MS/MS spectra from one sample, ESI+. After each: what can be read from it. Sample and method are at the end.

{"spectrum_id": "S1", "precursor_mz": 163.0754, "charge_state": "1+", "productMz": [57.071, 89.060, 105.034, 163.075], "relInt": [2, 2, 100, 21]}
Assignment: Ion C10H11O2+, likely [M+H]+ of C10H10O2; structure open. Class: Benzene and substituted derivatives.
Annotated peaks: 163.075: C10H11O2+ precursor; 105.034: C7H5O+
Structure candidates for C10H10O2 [M+H]+, most likely first: 31% Allyl benzoate, C=CCOC(=O)c1ccccc1; 9% 1-hexa-1,3,5-triynoxybutan-2-ol, C#CC#CC#COCC(O)CC; 6% Benzoylacetone, CC(=O)CC(=O)c1ccccc1; 54% none of these

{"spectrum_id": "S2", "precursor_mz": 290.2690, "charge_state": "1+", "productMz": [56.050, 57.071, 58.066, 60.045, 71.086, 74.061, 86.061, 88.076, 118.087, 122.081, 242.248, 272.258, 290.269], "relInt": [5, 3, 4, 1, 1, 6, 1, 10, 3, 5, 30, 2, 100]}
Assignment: Ion C16H36NO3+, likely [M+H]+ of C16H35NO3; structure open. Class: Organonitrogen compounds.
Annotated peaks: 290.269: C16H36NO3+ precursor; 272.258: C16H34NO2+; 242.248: C15H32NO+; 122.081: C4H12NO3+; 118.087: C5H12NO2+; 88.076: C4H10NO+; 74.061: C3H8NO+; 71.086: C5H11+; 58.066: C3H8N+; 57.071: C4H9+; 56.050: C3H6N+
Structure candidates for C16H35NO3 [M+H]+, most likely first: 49% N,N-bis(2-hydroxyethyl)dodecan-1-amine oxide, CCCCCCCCCCCC[N+]([O-])(CCO)CCO; 51% none of these

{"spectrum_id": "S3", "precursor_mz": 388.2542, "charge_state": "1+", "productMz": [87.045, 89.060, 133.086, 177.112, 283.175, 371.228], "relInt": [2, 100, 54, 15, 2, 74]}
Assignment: Best structure, with high confidence: Octaethylene glycol, OCCOCCOCCOCCOCCOCCOCCOCCO (C16H34O9, [M+NH4]+).
Annotated peaks: 371.228: C16H35O9+; 177.112: C8H17O4+ (*CCOCCOCCOCCO); 133.086: C6H13O3+ (*CCOCCOCCO); 89.060: C4H9O2+ (*CCOCCO)
Structure candidates for C16H34O9 [M+NH4]+, most likely first: 92% Octaethylene glycol, OCCOCCOCCOCCOCCOCCOCCOCCO; 8% none of these

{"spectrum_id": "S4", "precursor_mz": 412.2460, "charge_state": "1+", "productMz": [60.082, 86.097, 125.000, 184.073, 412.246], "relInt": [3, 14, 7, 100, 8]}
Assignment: Composition C18H39NO7P+; not identified further. Class: Glycerophospholipids.
Annotated peaks: 412.246: C18H39NO7P+ precursor; 184.073: C5H15NO4P+; 125.000: C2H6O4P+; 86.097: C5H12N+

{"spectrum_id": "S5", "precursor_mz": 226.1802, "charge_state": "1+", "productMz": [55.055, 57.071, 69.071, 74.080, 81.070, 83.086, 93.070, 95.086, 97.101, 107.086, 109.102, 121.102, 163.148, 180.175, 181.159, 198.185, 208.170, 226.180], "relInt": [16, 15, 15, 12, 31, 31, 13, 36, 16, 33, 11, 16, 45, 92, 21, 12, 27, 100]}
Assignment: Composition C13H24NO2+; not identified further.
Annotated peaks: 226.180: C13H24NO2+ precursor; 208.170: C13H22NO+; 198.185: C12H24NO+; 181.159: C12H21O+; 180.175: C12H22N+; 163.148: C12H19+; 121.102: C9H13+; 109.102: C8H13+; 107.086: C8H11+; 97.101: C7H13+; 95.086: C7H11+; 93.070: C7H9+; 83.086: C6H11+; 81.070: C6H9+; 69.071: C5H9+; 57.071: C4H9+; 55.055: C4H7+

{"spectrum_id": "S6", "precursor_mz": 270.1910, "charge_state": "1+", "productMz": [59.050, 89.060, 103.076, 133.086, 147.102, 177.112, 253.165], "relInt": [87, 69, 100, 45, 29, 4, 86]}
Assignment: Best structure, with high confidence: 2,5,8,11,14-Pentaoxahexadecan-16-ol, COCCOCCOCCOCCOCCO (C11H24O6, [M+NH4]+). Class: Organooxygen compounds.
Annotated peaks: 253.165: C11H25O6+; 147.102: C7H15O3+ (*CCOCCOCCOC); 133.086: C6H13O3+; 103.076: C5H11O2+ (*CCOCCOC); 89.060: C4H9O2+; 59.050: C3H7O+
Structure candidates for C11H24O6 [M+NH4]+, most likely first: 93% 2,5,8,11,14-Pentaoxahexadecan-16-ol, COCCOCCOCCOCCOCCO; 7% none of these

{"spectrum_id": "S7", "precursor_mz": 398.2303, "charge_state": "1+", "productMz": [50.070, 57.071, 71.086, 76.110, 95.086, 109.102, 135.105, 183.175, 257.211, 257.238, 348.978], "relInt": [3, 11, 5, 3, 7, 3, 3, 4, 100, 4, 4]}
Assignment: lysophosphatidylethanolamine; LPE 12:0; C17H36NO7P; [M+H]+.
Annotated peaks: 95.086: C7H11+; 71.086: C5H11+; 57.071: C4H9+

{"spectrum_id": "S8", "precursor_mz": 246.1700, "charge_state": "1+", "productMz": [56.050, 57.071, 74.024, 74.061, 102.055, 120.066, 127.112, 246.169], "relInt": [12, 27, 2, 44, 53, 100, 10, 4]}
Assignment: Composition C12H24NO4+; not identified further.
Annotated peaks: 246.169: C12H24NO4+ precursor; 127.112: C8H15O+; 120.066: C4H10NO3+; 102.055: C4H8NO2+; 74.061: C3H8NO+; 57.071: C4H9+; 56.050: C3H6N+

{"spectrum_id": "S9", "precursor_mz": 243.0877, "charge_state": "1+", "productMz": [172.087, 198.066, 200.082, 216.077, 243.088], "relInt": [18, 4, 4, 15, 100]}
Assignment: Best structure, with high confidence: lumichrome, Cc1cc2nc3[nH]c(=O)[nH]c(=O)c3nc2cc1C (C12H10N4O2, [M+H]+).
Annotated peaks: 243.088: C12H11N4O2+ precursor; 216.077: C11H10N3O2+; 200.082: C11H10N3O+; 198.066: C11H8N3O+; 172.087: C10H10N3+
Structure candidates for C12H10N4O2 [M+H]+, most likely first: 95% lumichrome, Cc1cc2nc3[nH]c(=O)[nH]c(=O)c3nc2cc1C; 5% none of these

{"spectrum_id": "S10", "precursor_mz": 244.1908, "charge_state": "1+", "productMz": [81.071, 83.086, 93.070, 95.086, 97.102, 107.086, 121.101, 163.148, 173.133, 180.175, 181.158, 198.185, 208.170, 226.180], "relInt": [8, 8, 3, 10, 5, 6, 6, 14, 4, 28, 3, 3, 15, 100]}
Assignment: Ion C13H26NO3+, likely [M+H]+ of C13H25NO3; structure open.
Annotated peaks: 226.180: C13H24NO2+; 208.170: C13H22NO+; 180.175: C12H22N+; 163.148: C12H19+; 121.101: C9H13+; 107.086: C8H11+; 97.102: C7H13+; 95.086: C7H11+; 83.086: C6H11+; 81.071: C6H9+
Structure candidates for C13H25NO3 [M+H]+, most likely first: 21% 13-amino-13-oxotridecanoic acid, NC(=O)CCCCCCCCCCCC(=O)O (in silico); 79% none of these

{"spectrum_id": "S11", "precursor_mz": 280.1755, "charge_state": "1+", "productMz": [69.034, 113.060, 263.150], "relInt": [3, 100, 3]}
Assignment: Ion C12H26NO6+, likely [M+NH4]+ of C12H22O6; structure open.
Annotated peaks: 113.060: C6H9O2+
Structure candidates for C12H22O6 [M+NH4]+, most likely first: 11% C=C(C)C(=O)OCCOCCOCCOCCO; 4% O=C(OCCOCCOCCOCCO)C1CC1 (in silico); 85% none of these

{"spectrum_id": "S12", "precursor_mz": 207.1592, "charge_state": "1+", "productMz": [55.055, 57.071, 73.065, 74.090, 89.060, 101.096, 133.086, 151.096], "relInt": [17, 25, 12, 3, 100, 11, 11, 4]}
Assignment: Best structure, with high confidence: Triethylene glycol monobutyl ether, CCCCOCCOCCOCCO (C10H22O4, [M+H]+).
Annotated peaks: 151.096: C6H15O4+ (*OCCOCCOCCO); 133.086: C6H13O3+ (*CCOCCOCCO); 101.096: C6H13O+ (*CCOCCCC); 89.060: C4H9O2+ (*CCOCCO); 73.065: C4H9O+ (*OCCCC); 57.071: C4H9+ (*CCCC); 55.055: C4H7+
Structure candidates for C10H22O4 [M+H]+, most likely first: 92% Triethylene glycol monobutyl ether, CCCCOCCOCCOCCO; 8% none of these

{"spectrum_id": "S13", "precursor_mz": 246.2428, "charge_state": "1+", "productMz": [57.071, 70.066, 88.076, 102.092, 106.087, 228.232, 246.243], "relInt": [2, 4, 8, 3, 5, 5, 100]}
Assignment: Composition C14H32NO2+; not identified further.
Annotated peaks: 246.243: C14H32NO2+ precursor; 228.232: C14H30NO+; 57.071: C4H9+

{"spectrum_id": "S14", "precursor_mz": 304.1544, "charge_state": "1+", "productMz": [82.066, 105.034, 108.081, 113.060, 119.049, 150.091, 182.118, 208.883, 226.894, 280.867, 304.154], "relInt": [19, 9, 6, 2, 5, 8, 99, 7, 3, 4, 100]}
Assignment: [M+H]+, C17H21NO4, COC(=O)C1C(OC(=O)c2ccccc2)CC2CCC1N2C, Cocaine [level 2]. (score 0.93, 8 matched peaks).
Annotated peaks: 304.154: C17H22NO4+ precursor; 182.118: C10H16NO2+ (*C1CC2CCC(C1C(=O)OC)N2C); 150.091: C9H12NO+; 119.049: C8H7O+; 108.081: C7H10N+; 105.034: C7H5O+ benzoyl; 82.066: C5H8N+

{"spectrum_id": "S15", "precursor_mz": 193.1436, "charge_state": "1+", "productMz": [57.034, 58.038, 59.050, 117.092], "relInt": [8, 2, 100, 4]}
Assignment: Ion C9H21O4+, likely [M+H]+ of C9H20O4; structure open.
Annotated peaks: 59.050: C3H7O+; 57.034: C3H5O+
Structure candidates for C9H20O4 [M+H]+, most likely first: 11% 2-[2-(2-hydroxypropoxy)propoxy]propan-1-ol, CC(O)COC(C)COC(C)CO; 11% 3-[3-(3-hydroxypropoxy)propoxy]propan-1-ol, OCCCOCCCOCCCO; 5% 1-[2-(2-hydroxypropoxy)propoxy]propan-2-ol, CC(O)COCC(C)OCC(C)O; 73% none of these

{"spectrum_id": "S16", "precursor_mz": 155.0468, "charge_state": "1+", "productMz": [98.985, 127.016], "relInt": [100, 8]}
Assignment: Composition C4H12O4P+; not identified further. May be an in-source fragment.
Annotated peaks: 127.016: C2H8O4P+; 98.985: H4O4P+

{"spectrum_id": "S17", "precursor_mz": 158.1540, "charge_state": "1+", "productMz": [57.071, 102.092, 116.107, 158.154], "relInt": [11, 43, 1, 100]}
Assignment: Ion C9H20NO+, likely [M+H]+ of C9H19NO; structure open.
Annotated peaks: 158.154: C9H20NO+ precursor; 102.092: C5H12NO+; 57.071: C4H9+

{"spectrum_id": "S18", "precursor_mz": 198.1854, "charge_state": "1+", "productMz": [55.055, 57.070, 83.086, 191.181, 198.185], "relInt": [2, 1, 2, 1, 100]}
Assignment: Composition C12H24NO+; not identified further.
Annotated peaks: 198.185: C12H24NO+ precursor; 83.086: C6H11+; 57.070: C4H9+; 55.055: C4H7+

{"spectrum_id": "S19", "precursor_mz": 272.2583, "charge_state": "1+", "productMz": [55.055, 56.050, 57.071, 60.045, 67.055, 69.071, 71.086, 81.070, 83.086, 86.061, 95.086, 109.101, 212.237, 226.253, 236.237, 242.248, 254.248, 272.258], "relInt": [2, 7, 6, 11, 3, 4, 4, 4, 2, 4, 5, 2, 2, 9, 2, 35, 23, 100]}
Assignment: Composition C16H34NO2+; not identified further.
Annotated peaks: 272.258: C16H34NO2+ precursor; 242.248: C15H32NO+; 226.253: C15H32N+; 212.237: C14H30N+; 109.101: C8H13+; 95.086: C7H11+; 86.061: C4H8NO+; 83.086: C6H11+; 81.070: C6H9+; 71.086: C5H11+; 69.071: C5H9+; 67.055: C5H7+; 60.045: C2H6NO+; 57.071: C4H9+; 56.050: C3H6N+; 55.055: C4H7+

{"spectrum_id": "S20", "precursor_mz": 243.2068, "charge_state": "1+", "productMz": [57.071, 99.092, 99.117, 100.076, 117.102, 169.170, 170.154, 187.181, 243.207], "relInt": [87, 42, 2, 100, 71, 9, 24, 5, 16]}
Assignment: Ion C13H27N2O2+, likely [M+H]+ of C13H26N2O2; structure open.
Annotated peaks: 243.207: C13H27N2O2+ precursor; 187.181: C10H23N2O+; 170.154: C10H20NO+; 169.170: C10H21N2+; 117.102: C5H13N2O+; 100.076: C5H10NO+; 99.092: C5H11N2+; 57.071: C4H9+

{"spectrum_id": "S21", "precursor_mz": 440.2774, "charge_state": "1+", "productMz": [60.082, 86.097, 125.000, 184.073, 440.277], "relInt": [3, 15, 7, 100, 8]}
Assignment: Lipid LPC 12:0 (C20H42NO7P, [M+H]+); chains and positions are not fixed.
Annotated peaks: 440.277: C20H43NO7P+ precursor; 184.073: C5H15NO4P+; 125.000: C2H6O4P+; 86.097: C5H12N+

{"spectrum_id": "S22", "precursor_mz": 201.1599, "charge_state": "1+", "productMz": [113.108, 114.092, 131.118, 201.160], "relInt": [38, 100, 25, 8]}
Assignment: Ion C10H21N2O2+, likely [M+H]+ of C10H20N2O2; structure open.
Annotated peaks: 201.160: C10H21N2O2+ precursor; 131.118: C6H15N2O+; 114.092: C6H12NO+; 113.108: C6H13N2+

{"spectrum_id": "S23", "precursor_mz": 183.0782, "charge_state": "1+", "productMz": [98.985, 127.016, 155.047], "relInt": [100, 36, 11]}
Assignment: Best structure, with high confidence: Triethyl phosphate, CCOP(=O)(OCC)OCC (C6H15O4P, [M+H]+).
Annotated peaks: 155.047: C4H12O4P+; 127.016: C2H8O4P+; 98.985: H4O4P+
Structure candidates for C6H15O4P [M+H]+, most likely first: 98% Triethyl phosphate, CCOP(=O)(OCC)OCC; 2% none of these

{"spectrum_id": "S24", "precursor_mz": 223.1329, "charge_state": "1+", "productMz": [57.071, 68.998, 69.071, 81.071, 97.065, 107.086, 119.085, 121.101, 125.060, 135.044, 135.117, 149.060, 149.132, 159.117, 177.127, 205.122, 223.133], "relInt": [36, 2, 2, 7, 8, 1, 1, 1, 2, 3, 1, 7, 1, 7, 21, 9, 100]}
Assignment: Ion C13H19O3+, likely [M+H]+ of C13H18O3; structure open.
Annotated peaks: 223.133: C13H19O3+ precursor; 205.122: C13H17O2+; 177.127: C12H17O+; 159.117: C12H15+; 149.060: C9H9O2+; 135.044: C8H7O2+; 125.060: C7H9O2+; 97.065: C6H9O+; 81.071: C6H9+; 69.071: C5H9+; 68.998: C3HO2+; 57.071: C4H9+

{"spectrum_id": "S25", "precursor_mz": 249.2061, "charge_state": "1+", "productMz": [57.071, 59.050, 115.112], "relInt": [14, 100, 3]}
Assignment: Ion C13H29O4+, likely [M+H]+ of C13H28O4; structure open.
Annotated peaks: 59.050: C3H7O+; 57.071: C4H9+
Structure candidates for C13H28O4 [M+H]+, most likely first: 11% Tri(propylene glycol) butyl ether, CCCCOCC(C)OCC(C)OCC(C)O; 4% 2-[2-(2-butoxypropoxy)propoxy]propan-1-ol, CCCCOC(C)COC(C)COC(C)CO; 3% 3-[3-(3-butoxypropoxy)propoxy]propan-1-ol, CCCCOCCCOCCCOCCCO; 82% none of these

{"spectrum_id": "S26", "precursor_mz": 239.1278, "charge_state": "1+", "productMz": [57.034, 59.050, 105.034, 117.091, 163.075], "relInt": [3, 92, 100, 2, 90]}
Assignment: Ion C13H19O4+, likely [M+H]+ of C13H18O4; structure open.
Annotated peaks: 163.075: C10H11O2+; 105.034: C7H5O+; 59.050: C3H7O+
Structure candidates for C13H18O4 [M+H]+, most likely first: 14% 2-[2-(2-methoxyethoxy)ethoxy]-1-phenylethanone, COCCOCCOCC(=O)c1ccccc1; 9% 1-(2-hydroxypropoxy)propan-2-yl benzoate, CC(O)COCC(C)OC(=O)c1ccccc1; 77% none of these

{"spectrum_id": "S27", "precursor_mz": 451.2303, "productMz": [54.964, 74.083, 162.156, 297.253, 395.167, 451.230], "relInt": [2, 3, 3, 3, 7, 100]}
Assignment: Not annotated.

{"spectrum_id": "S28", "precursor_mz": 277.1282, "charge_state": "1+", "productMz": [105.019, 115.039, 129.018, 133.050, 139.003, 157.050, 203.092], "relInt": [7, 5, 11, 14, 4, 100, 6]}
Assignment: C12H20O7, seen as [M+H]+. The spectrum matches Triethyl citrate, CCOC(=O)CC(O)(CC(=O)OCC)C(=O)OCC (MSI level 2). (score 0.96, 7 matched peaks).
Annotated peaks: 203.092: C9H15O5+; 157.050: C7H9O4+; 133.050: C5H9O4+; 129.018: C5H5O4+; 115.039: C5H7O3+; 105.019: C3H5O4+

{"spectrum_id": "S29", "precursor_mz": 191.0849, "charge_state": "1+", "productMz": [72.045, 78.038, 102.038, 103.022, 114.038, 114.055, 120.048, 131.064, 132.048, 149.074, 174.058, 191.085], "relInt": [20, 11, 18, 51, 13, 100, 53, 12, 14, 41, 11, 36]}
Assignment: Composition C7H15N2O2S+; not identified further.
Annotated peaks: 191.085: C7H15N2O2S+ precursor; 174.058: C7H12NO2S+; 149.074: C5H13N2OS+; 132.048: C5H10NOS+; 131.064: C5H11N2S+; 120.048: C4H10NOS+; 114.055: C5H8NO2+; 114.038: C5H8NS+; 103.022: C4H7OS+; 102.038: C4H8NS+; 78.038: C2H8NS+; 72.045: C3H6NO+
